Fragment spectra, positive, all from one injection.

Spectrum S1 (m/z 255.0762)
129.070,15[C10H9+] 143.085,19[C11H11+] 153.070,46[C12H9+] 154.065,23[C11H8N+] 165.070,16[C13H9+ (CH2N2O3 lost)]
167.085,176[C13H11+ (CN2O3 lost)] 171.080,23[C12H11O+ (C2N2O2 lost)] 180.067,34[C12H8N2+•] 181.076,25[C12H9N2+ (C2H2O3 lost)] 181.101,34
185.096,26 191.085,35 194.073,18 195.080,126 197.060,26[C13H9O2+ (CH2N2O lost)]
208.063,15 209.071,113[C13H9N2O+ (CH2O2 lost)] 209.096,65 212.057,34 213.091,42
237.066,344[C14H9N2O2+ (H2O lost)] 237.090,39 241.061,20[C13H9N2O3+ (CH2 lost)] 255.076,1000[precursor]
What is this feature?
Likely formula C14H10N2O3 ([M+H]+, ion C14H11N2O3+). Retention 200 s.
Ranked candidates for C14H10N2O3 [M+H]+: 6-methoxyphenazine-1-carboxylic acid, COc1cccc2nc3c(C(=O)O)cccc3nc12, p=14%; 6-(hydroxymethyl)phenazine-1-carboxylic acid, O=C(O)c1cccc2nc3c(CO)cccc3nc12, p=3%; not listed, p=83%

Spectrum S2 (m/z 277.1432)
62.929,51 71.050,102[C4H7O+] 83.050,156[C5H7O+] 85.029,335[C4H5O2+] 94.991,60
111.044,437[C6H7O2+] 117.070,61[C9H9+] 119.085,79[C9H11+] 129.069,324[C10H9+] 131.086,92[C10H11+]
141.070,272[C11H9+] 143.086,115[C11H11+] 147.081,87[C10H11O+] 155.086,298[C12H11+] 157.101,409[C12H13+]
159.081,372[C11H11O+] 171.117,71[C13H15+] 181.100,392 183.079,89 199.112,1000[C14H15O+ (C2H6O3 lost)]
217.122,172[C14H17O2+ (C2H4O2 lost)] 223.786,123
Annotation?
Ion formula C16H21O4+; adduct and structure open. Retention 200 s.

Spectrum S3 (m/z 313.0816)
179.060,53[C12H7N2+] 223.050,504[C13H7N2O2+ (C3H6O3 lost)] 241.060,1000[C13H9N2O3+ (C3H4O2 lost)]
Best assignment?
Likely formula C16H12N2O5 ([M+H]+, ion C16H13N2O5+). Retention 200 s.
Ranked candidates for C16H12N2O5 [M+H]+: ethyl N-(3-nitro-9-oxofluoren-2-yl)carbamate, CCOC(=O)Nc1cc2c(cc1[N+](=O)[O-])-c1ccccc1C2=O, p=34%; not listed, p=66%

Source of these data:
Listed for the study as a whole: Pseudomonas fluorescens CHA0, Pseudomonas donghuensis, Pseudomonas chlororaphis
Mass spectrometer: Q Exactive HF
Study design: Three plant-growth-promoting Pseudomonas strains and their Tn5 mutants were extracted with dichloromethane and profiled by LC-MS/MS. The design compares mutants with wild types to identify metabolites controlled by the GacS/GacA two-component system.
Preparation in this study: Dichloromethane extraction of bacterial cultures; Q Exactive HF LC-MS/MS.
Sample metadata: extract: dichloromethane
Dataset: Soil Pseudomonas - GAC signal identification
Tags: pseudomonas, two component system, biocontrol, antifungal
